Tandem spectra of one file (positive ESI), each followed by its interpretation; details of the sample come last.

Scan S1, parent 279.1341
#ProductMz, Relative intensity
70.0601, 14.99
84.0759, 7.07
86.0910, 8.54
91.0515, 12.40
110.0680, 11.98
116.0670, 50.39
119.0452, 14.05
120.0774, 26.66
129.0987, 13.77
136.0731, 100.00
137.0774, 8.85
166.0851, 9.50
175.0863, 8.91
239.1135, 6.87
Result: C14H19N2O4+; most likely C14H18N2O4 as [M+H]+. No structure assigned. Likely class: Carboxylic acids and derivatives. (p = 0.97). Elutes at 1.5 min.
Assigned peaks: m/z 119.0452 C3H7N2O3+ | m/z 166.0851 C9H12NO2+ | m/z 175.0863 C10H11N2O+
Candidates for C14H18N2O4 [M+H]+, with the chance of each: tyrosyl-proline, NC(Cc1ccc(O)cc1)C(=O)N1CCCC1C(=O)O, p=0.15 | not listed, p=0.85

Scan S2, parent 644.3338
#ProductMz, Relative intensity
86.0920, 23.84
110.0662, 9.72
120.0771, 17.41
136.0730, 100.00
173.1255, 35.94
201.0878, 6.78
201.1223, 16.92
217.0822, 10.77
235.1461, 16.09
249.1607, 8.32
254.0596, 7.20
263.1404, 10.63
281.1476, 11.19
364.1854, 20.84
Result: C32H46N5O9+; most likely C32H45N5O9 as [M+H]+. No structure assigned. (p = 0.96). Elutes at 3.9 min.
Assigned peaks: m/z 201.0878 C8H13N2O4+ | m/z 201.1223 C9H17N2O3+ | m/z 217.0822 C8H13N2O5+ | m/z 249.1607 C14H21N2O2+ | m/z 263.1404 C14H19N2O3+ | m/z 364.1854 C18H26N3O5+

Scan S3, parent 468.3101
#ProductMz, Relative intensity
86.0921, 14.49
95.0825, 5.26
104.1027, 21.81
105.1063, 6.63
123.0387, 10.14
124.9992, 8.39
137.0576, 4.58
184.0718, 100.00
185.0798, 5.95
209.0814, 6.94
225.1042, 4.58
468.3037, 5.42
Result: Ion formula C22H47NO7P+; adduct and structure open. Likely class: Glycerophospholipids. (p = 1.00). Elutes at 7.0 min.
Assigned peaks: m/z 124.9992 C2H6O4P+ | m/z 184.0718 C9H12O4+• | m/z 185.0798 C9H13O4+ | m/z 209.0814 C11H13O4+ | m/z 468.3037 C22H47NO7P+ precursor

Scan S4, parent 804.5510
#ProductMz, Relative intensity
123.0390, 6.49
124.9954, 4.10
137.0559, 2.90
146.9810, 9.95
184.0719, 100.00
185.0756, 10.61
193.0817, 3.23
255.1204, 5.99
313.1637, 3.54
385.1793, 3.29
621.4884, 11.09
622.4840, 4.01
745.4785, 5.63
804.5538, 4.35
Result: Ion formula C46H79NO8P+; adduct and structure open. (p = 0.94). Elutes at 10.7 min.
Assigned peaks: m/z 184.0719 C9H12O4+• | m/z 745.4785 C43H70O8P+ (loss of C3H9N) | m/z 804.5538 C46H79NO8P+ precursor

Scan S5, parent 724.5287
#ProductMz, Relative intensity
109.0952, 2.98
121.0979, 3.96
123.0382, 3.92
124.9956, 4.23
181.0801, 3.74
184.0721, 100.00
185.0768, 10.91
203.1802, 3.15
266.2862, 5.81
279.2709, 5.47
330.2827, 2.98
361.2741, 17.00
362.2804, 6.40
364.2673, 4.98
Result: C41H75NO7P+; most likely C41H74NO7P as [M+H]+. No structure assigned. (p = 0.96). Elutes at 11.0 min.
Assigned peaks: m/z 184.0721 C5H15NO4P+ | m/z 361.2741 C23H37O3+

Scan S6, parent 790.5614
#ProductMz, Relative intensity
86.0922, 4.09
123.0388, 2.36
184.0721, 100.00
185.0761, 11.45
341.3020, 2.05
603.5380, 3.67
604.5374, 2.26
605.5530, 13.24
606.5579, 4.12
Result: C42H81NO10P+; most likely C42H80NO10P as [M+H]+. No structure assigned. Likely class: Glycerophospholipids. (p = 0.91). Elutes at 11.3 min.
Assigned peaks: m/z 184.0721 C5H15NO4P+ | m/z 605.5530 C39H73O4+

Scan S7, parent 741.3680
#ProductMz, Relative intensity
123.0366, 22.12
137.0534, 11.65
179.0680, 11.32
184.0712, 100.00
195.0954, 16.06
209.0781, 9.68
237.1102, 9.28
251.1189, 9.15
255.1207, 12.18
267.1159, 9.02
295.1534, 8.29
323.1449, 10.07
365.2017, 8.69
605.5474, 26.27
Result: Formula C40H46F2N8O4 ([M+H]+), rings plus double bonds: 21. No structure assigned. Elutes at 12.1 min.
Assigned peaks: m/z 123.0366 C3H5F2N2O+ | m/z 184.0712 C7H10N3O3+

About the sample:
Sample origin: Homo sapiens
Mass spectrometer: maXis
This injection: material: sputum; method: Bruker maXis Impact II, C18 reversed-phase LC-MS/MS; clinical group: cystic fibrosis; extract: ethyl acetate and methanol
Study: Longitudinal CF Sputum Samples
